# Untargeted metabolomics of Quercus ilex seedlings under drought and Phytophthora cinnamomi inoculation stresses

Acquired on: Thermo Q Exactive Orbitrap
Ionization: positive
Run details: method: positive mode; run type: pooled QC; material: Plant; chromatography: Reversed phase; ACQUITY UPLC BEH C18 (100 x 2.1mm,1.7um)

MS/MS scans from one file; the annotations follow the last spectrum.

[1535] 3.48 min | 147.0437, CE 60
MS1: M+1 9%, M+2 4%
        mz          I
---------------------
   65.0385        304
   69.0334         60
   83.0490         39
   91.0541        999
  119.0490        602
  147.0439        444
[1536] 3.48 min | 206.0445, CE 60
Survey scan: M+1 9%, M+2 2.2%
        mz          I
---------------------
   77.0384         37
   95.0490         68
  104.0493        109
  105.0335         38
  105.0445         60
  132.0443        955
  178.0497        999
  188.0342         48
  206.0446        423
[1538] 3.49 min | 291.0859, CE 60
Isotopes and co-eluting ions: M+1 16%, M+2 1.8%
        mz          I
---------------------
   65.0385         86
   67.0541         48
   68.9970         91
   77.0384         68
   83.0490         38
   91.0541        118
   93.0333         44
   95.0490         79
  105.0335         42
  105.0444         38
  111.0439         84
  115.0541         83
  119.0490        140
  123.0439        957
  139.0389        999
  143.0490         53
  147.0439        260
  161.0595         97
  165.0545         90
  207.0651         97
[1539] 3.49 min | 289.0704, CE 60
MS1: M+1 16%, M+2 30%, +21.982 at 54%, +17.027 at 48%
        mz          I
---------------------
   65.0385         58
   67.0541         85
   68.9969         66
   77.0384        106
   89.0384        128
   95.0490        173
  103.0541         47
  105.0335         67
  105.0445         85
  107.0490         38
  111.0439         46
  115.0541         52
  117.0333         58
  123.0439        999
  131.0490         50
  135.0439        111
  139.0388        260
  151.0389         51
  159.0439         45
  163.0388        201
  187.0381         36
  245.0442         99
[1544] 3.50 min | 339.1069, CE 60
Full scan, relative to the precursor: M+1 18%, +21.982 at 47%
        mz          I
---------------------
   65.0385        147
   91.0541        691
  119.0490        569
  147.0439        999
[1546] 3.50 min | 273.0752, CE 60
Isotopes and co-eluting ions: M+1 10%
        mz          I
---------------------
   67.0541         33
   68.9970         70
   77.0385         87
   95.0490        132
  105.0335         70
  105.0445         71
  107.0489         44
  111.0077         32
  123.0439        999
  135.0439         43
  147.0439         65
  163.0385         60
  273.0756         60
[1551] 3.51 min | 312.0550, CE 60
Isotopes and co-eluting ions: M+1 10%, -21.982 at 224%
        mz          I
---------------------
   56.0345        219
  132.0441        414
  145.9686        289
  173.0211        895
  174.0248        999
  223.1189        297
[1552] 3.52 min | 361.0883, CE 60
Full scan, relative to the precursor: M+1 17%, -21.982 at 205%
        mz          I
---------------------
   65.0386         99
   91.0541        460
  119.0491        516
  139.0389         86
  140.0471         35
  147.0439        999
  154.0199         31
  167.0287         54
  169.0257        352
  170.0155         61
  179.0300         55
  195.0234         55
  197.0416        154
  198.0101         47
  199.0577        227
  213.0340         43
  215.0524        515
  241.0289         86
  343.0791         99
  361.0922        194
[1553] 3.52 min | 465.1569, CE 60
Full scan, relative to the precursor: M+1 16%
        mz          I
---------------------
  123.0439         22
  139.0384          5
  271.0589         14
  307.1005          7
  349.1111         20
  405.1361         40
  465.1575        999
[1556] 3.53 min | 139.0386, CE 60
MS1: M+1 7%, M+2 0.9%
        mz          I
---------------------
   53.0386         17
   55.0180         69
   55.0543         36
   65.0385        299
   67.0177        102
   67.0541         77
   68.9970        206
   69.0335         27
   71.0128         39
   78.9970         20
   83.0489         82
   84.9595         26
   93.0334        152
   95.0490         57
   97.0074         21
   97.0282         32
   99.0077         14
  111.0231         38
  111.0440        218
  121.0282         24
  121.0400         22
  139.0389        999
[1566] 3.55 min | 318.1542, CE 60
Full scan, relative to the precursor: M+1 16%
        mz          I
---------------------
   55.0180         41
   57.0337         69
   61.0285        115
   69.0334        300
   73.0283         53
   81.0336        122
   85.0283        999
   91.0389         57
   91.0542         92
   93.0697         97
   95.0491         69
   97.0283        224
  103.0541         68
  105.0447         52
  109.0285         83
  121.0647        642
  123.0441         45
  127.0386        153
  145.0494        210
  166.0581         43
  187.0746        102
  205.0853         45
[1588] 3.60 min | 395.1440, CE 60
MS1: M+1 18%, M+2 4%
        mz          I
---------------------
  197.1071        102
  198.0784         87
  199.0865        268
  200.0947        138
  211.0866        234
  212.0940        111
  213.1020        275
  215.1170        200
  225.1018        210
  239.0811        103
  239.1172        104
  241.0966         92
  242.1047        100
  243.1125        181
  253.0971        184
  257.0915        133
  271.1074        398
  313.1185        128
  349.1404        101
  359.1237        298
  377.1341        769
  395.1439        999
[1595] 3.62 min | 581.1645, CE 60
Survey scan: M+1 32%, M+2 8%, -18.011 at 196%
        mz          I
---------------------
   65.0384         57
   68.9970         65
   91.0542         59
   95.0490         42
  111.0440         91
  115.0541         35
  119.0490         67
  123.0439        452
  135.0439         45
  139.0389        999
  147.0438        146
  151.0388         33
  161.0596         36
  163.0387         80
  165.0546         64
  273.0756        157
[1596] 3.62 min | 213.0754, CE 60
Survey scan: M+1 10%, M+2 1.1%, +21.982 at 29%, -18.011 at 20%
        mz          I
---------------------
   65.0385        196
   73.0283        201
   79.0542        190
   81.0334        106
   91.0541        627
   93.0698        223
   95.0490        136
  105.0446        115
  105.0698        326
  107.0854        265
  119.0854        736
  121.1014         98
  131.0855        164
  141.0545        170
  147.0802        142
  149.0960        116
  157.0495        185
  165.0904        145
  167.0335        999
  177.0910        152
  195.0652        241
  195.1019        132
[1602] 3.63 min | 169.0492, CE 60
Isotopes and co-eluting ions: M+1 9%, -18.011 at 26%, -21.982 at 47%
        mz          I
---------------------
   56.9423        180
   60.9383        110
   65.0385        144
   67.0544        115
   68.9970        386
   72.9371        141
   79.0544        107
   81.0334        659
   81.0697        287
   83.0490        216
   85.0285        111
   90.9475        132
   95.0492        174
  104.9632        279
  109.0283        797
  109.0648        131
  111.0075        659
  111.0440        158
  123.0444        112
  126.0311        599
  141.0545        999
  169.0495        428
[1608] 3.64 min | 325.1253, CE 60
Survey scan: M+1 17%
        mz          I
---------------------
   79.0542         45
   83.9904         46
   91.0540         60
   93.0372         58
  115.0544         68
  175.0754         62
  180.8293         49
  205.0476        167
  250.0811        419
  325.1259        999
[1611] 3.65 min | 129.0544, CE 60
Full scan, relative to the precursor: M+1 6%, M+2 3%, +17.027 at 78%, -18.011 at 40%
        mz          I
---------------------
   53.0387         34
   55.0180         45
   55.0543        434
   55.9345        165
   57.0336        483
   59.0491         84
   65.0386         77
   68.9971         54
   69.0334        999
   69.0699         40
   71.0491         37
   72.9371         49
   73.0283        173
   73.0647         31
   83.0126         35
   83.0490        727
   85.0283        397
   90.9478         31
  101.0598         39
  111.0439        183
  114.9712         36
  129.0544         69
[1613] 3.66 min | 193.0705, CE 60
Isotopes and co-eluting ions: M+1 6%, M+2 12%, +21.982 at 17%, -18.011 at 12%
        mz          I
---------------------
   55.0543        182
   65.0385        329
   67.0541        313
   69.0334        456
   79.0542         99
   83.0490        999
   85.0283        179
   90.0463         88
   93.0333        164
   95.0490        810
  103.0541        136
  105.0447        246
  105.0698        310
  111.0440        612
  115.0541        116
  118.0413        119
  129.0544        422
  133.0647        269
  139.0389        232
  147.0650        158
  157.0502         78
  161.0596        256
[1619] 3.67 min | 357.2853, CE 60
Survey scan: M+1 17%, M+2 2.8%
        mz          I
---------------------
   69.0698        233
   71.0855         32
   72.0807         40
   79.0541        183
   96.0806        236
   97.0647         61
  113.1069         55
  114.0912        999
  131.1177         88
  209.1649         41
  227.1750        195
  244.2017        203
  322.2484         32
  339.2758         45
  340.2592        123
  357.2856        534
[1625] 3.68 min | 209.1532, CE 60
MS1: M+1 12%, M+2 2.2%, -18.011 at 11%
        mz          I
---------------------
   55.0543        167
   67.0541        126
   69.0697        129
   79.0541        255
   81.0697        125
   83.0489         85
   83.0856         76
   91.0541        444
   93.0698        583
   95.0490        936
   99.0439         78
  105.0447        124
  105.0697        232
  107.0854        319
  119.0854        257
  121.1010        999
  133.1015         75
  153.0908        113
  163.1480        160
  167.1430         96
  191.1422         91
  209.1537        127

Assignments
1535 (147.0437): Ion formula C9H7O2+; adduct and structure open. Possibly formed in the source.
Peak assignments: 147.0439: C9H7O2+ precursor | 119.0490: C8H7O+ loss of CO | 91.0541: C7H7+ loss of C2O2 | 65.0385: C5H5+ loss of C4H2O2
1536 (206.0445): Neutral formula C10H7NO4 ([M+H]+); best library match xanthurenic acid, SMILES c1ccc(O)c2[nH]c(C(=O)O)cc(=O)c12.
Peak assignments: 206.0446: C10H8NO4+ precursor | 178.0497: C9H8NO3+ loss of CO | 132.0443: C8H6NO+ loss of C2H2O3 | 105.0335: C7H5O+ | 104.0493: C7H6N+ | 77.0384: C6H5+ phenyl
1538 (291.0859): Level 2: epicatechin | C15H14O6 | [M+H]+ | Oc1cc(C2Oc3cc(O)cc(O)c3CC2O)ccc1O Could also be 3`,4,4`,5,7-Pentahydroxyflavan (Oc1cc(O)c2c(c1)OC(c1ccc(O)c(O)c1)CC2O). Belongs to Flavonoids.
Peak assignments: 165.0545: C9H9O3+ | 161.0595: C10H9O2+ | 147.0439: C9H7O2+ | 143.0490: C10H7O+ | 139.0389: C7H7O3+ | 123.0439: C7H7O2+ | 119.0490: C8H7O+ | 115.0541: C9H7+ | 111.0439: C6H7O2+ | 105.0335: C7H5O+ | 95.0490: C6H7O+ | 93.0333: C6H5O+ | 91.0541: C7H7+ | 83.0490: C5H7O+ | 77.0384: C6H5+ | 68.9970: C3HO2+ | 67.0541: C5H7+ | 65.0385: C5H5+
1539 (289.0704): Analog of 3`,4,4`,5,7-Pentahydroxyflavan (Oc1cc(O)c2c(c1)OC(c1ccc(O)c(O)c1)CC2O); mass difference -2.0157, -H2. (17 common, 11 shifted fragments) Formula C15H12O6, [M+H]+. Most simply two fewer hydrogens (one more ring or double bond), position undetermined. Treat the relationship as a lead only.
Peak assignments: 187.0381: C11H7O3+ | 163.0388: C9H7O3+ | 159.0439: C10H7O2+ | 139.0388: C7H7O3+ | 135.0439: C8H7O2+ | 131.0490: C9H7O+ | 123.0439: C7H7O2+ | 117.0333: C8H5O+ | 115.0541: C9H7+ | 111.0439: C6H7O2+ | 107.0490: C7H7O+ | 105.0335: C7H5O+ | 103.0541: C8H7+ | 95.0490: C6H7O+ | 89.0384: C7H5+ | 77.0384: C6H5+ | 68.9969: C3HO2+ | 67.0541: C5H7+ | 65.0385: C5H5+
1544 (339.1069): Ion formula C16H19O8+; adduct and structure open.
Peak assignments: 147.0439: C9H7O2+ | 119.0490: C8H7O+ | 91.0541: C7H7+ | 65.0385: C5H5+
1546 (273.0752): Level 3: related to the [M+H]+ ion of Melilitocarpan B, COc1ccc2c(c1O)OCC1c3ccc(O)cc3OC21, with -CH2 (-14.0157 Da). 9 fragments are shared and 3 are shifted. So [M+H]+ of C15H12O5. The formula is firmer than the structure.
Peak assignments: 273.0756: C15H13O5+ precursor | 163.0385: C9H7O3+ | 147.0439: C9H7O2+ | 135.0439: C8H7O2+ | 123.0439: C7H7O2+ | 95.0490: C6H7O+ | 77.0385: C6H5+
1551 (312.0550): Not annotated.
1552 (361.0883): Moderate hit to 1,3,4-trihydroxy-5-[(E)-3-(4-hydroxyphenyl)prop-2-enoyl]oxycyclohexane-1-carboxylic acid, O=C(C=Cc1ccc(O)cc1)OC1CC(O)(C(=O)O)CC(O)C1O; C16H18O8 as [M+Na]+. The formula is firmer than the structure.
Peak assignments: 361.0922: C16H18NaO8+ precursor | 343.0791: C16H16NaO7+ loss of H2O | 215.0524: C7H12NaO6+ | 199.0577: C7H12NaO5+ | 197.0416: C7H10NaO5+ | 169.0257: C9H6NaO2+ | 147.0439: C9H7O2+ | 119.0491: C8H7O+ | 91.0541: C7H7+
1553 (465.1569): Ion formula C17H30NaO13+; adduct and structure open. Confidence 0.93.
Peak assignments: 465.1575: C17H30NaO13+ precursor | 405.1361: C15H26NaO11+ loss of C2H4O2 | 349.1111: C12H22NaO10+ | 307.1005: C10H20NaO9+ | 139.0384: C7H7O3+ | 123.0439: C7H7O2+
1556 (139.0386): Ion formula C7H7O3+; adduct and structure open. Possibly formed in the source. May be an in-source fragment of 1539.
Peak assignments: 139.0389: C7H7O3+ precursor | 121.0282: C7H5O2+ loss of H2O | 111.0440: C6H7O2+ loss of CO | 99.0077: C4H3O3+ loss of C3H4 | 97.0282: C5H5O2+ loss of C2H2O | 95.0490: C6H7O+ loss of CO2 | 93.0334: C6H5O+ loss of CH2O2 | 83.0489: C5H7O+ loss of C2O2 | 71.0128: C3H3O2+ loss of C4H4O | 69.0335: C4H5O+ loss of C3H2O2 | 68.9970: C3HO2+ loss of C4H6O | 67.0541: C5H7+ loss of C2O3 | 67.0177: C4H3O+ loss of C3H4O2 | 65.0385: C5H5+ loss of C2H2O3 | 55.0543: C4H7+ loss of C3O3 | 55.0180: C3H3O+ loss of C4H4O2 | 53.0386: C4H5+ loss of C3H2O3
1566 (318.1542): [M+NH4]+ of Salidroside (C14H20O7); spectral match. OCC1OC(OCCc2ccc(O)cc2)C(O)C(O)C1O Ambiguous: 2-[4-(2-hydroxyethyl)phenoxy]-6-(hydroxymethyl)oxane-3,4,5-triol (OCCc1ccc(OC2OC(CO)C(O)C(O)C2O)cc1) fits too. Compound class: Organic oxygen compounds / Organooxygen compounds.
Peak assignments: 205.0853: C12H13O3+ | 187.0746: C12H11O2+ | 145.0494: C6H9O4+ | 127.0386: C6H7O3+ | 121.0647: C8H9O+ | 109.0285: C6H5O2+ | 97.0283: C5H5O2+ | 93.0697: C7H9+ | 91.0389: C3H7O3+ | 85.0283: C4H5O2+ | 81.0336: C5H5O+ | 73.0283: C3H5O2+ | 69.0334: C4H5O+ | 61.0285: C2H5O2+ | 57.0337: C3H5O+ | 55.0180: C3H3O+
1588 (395.1440): C18H23N2O8+; most likely C18H22N2O8 as [M+H]+. No structure assigned. Confidence 0.92.
Peak assignments: 395.1439: C18H23N2O8+ precursor | 377.1341: C18H21N2O7+ loss of H2O | 359.1237: C18H19N2O6+ loss of 2 H2O | 313.1185: C17H17N2O4+ loss of CH6O4 | 271.1074: C15H15N2O3+ | 257.0915: C14H13N2O3+ | 253.0971: C15H13N2O2+ | 243.1125: C14H15N2O2+ | 242.1047: C14H14N2O2+• | 241.0966: C14H13N2O2+ | 239.1172: C15H15N2O+ | 225.1018: C14H13N2O+ | 215.1170: C13H15N2O+ | 213.1020: C13H13N2O+ | 212.0940: C13H12N2O+• | 211.0866: C13H11N2O+ | 200.0947: C12H12N2O+• | 199.0865: C12H11N2O+ | 198.0784: C12H10N2O+• | 197.1071: C13H13N2+
1595 (581.1645): Ion formula C30H29O12+; adduct and structure open. Likely class: Flavonoids. Confidence 0.99.
Peak assignments: 273.0756: C15H13O5+ | 165.0546: C9H9O3+ | 163.0387: C9H7O3+ | 147.0438: C9H7O2+ | 139.0389: C7H7O3+ | 135.0439: C8H7O2+ | 123.0439: C7H7O2+ | 119.0490: C8H7O+ | 111.0440: C6H7O2+ | 95.0490: C6H7O+ | 91.0542: C7H7+ | 68.9970: C3HO2+ | 65.0384: C5H5+
1596 (213.0754): C10H13O5+; most likely C10H12O5 as [M+H]+. No structure assigned.
Chance of each structure for C10H12O5 [M+H]+: COc1cc(C(=O)CCO)cc(O)c1O (in silico) 0.12 | not listed 0.88
Peak assignments: 195.0652: C10H11O4+ loss of H2O | 167.0335: C8H7O4+ loss of C2H6O | 157.0495: C7H9O4+ loss of C3H4O | 141.0545: C7H9O3+ loss of C3H4O2 | 107.0854: C8H11+ | 105.0698: C8H9+ | 95.0490: C6H7O+ | 93.0698: C7H9+ | 91.0541: C7H7+ | 81.0334: C5H5O+ | 79.0542: C6H7+ | 73.0283: C3H5O2+ | 65.0385: C5H5+
1602 (169.0492): C8H9O4+; most likely C8H8O4 as [M+H]+. No structure assigned.
Peak assignments: 169.0495: C8H9O4+ precursor | 141.0545: C7H9O3+ loss of CO | 126.0311: C6H6O3+• | 123.0444: C7H7O2+ loss of CH2O2 | 111.0440: C6H7O2+ loss of C2H2O2 | 111.0075: C5H3O3+ loss of C3H6O | 109.0283: C6H5O2+ loss of C2H4O2 | 95.0492: C6H7O+ loss of C2H2O3 | 85.0285: C4H5O2+ loss of C4H4O2 | 83.0490: C5H7O+ loss of C3H2O3 | 81.0697: C6H9+ loss of C2O4 | 81.0334: C5H5O+ loss of C3H4O3 | 79.0544: C6H7+ loss of C2H2O4 | 68.9970: C3HO2+ | 67.0544: C5H7+ | 65.0385: C5H5+
1608 (325.1253): C14H22NaO7+; most likely C14H22O7 as [M+Na]+. No structure assigned.
Peak assignments: 325.1259: C14H22NaO7+ precursor | 250.0811: C11H15NaO5+• | 205.0476: C9H10NaO4+ | 175.0754: C11H11O2+ | 115.0544: C9H7+ | 91.0540: C7H7+ | 79.0542: C6H7+
1611 (129.0544): Ion formula C6H9O3+; adduct and structure open. Possibly formed in the source. May be an in-source fragment of 1613.
Peak assignments: 129.0544: C6H9O3+ precursor | 111.0439: C6H7O2+ loss of H2O | 85.0283: C4H5O2+ loss of C2H4O | 83.0490: C5H7O+ loss of CH2O2 | 73.0283: C3H5O2+ loss of C3H4O | 69.0334: C4H5O+ loss of C2H4O2 | 68.9971: C3HO2+ loss of C3H8O | 65.0386: C5H5+ loss of CH2O2 + H2O | 59.0491: C3H7O+ loss of C3H2O2 | 57.0336: C3H5O+ loss of C3H4O2 | 55.0543: C4H7+ loss of C2H2O3 | 55.0180: C3H3O+ loss of C3H6O2
1613 (193.0705): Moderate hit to Quinic acid, O=C(O)C1(O)CC(O)C(O)C(O)C1; C7H12O6 as [M+H]+. The formula is firmer than the structure.
Peak assignments: 147.0650: C6H11O4+ loss of CH2O2 | 139.0389: C7H7O3+ loss of 3 H2O | 129.0544: C6H9O3+ loss of CH2O2 + H2O | 111.0440: C6H7O2+ loss of CH6O4 | 95.0490: C6H7O+ loss of CH6O5 | 93.0333: C6H5O+ | 85.0283: C4H5O2+ | 83.0490: C5H7O+ | 69.0334: C4H5O+ | 67.0541: C5H7+ | 65.0385: C5H5+ | 55.0543: C4H7+
1619 (357.2853): C18H37N4O3+; most likely C18H36N4O3 as [M+H]+. No structure assigned. Confidence 0.95.
Chance of each structure for C18H36N4O3 [M+H]+: NCCCCCC(=O)NCCCCCC(=O)NCCCCCC(N)=O (in silico) 0.21 | not listed 0.79
Peak assignments: 357.2856: C18H37N4O3+ precursor | 340.2592: C18H34N3O3+ loss of NH3 | 339.2758: C18H35N4O2+ loss of H2O | 244.2017: C12H26N3O2+ | 227.1750: C12H23N2O2+ | 209.1649: C12H21N2O+ | 131.1177: C6H15N2O+ | 114.0912: C6H12NO+ | 113.1069: C6H13N2+ | 97.0647: C6H9O+ | 96.0806: C6H10N+ | 79.0541: C6H7+ | 72.0807: C4H10N+ | 69.0698: C5H9+
1625 (209.1532): Ion formula C13H21O2+; adduct and structure open. Confidence 1.00.
Peak assignments: 209.1537: C13H21O2+ precursor | 191.1422: C13H19O+ loss of H2O | 167.1430: C11H19O+ loss of C2H2O | 163.1480: C12H19+ loss of CH2O2 | 153.0908: C9H13O2+ loss of C4H8 | 133.1015: C10H13+ loss of C3H8O2 | 121.1010: C9H13+ loss of C4H8O2 | 119.0854: C9H11+ loss of C4H10O2 | 107.0854: C8H11+ | 105.0697: C8H9+ | 99.0439: C5H7O2+ | 95.0490: C6H7O+ | 93.0698: C7H9+ | 91.0541: C7H7+ | 83.0856: C6H11+ | 83.0489: C5H7O+ | 81.0697: C6H9+ | 79.0541: C6H7+ | 69.0697: C5H9+ | 67.0541: C5H7+ | 55.0543: C4H7+
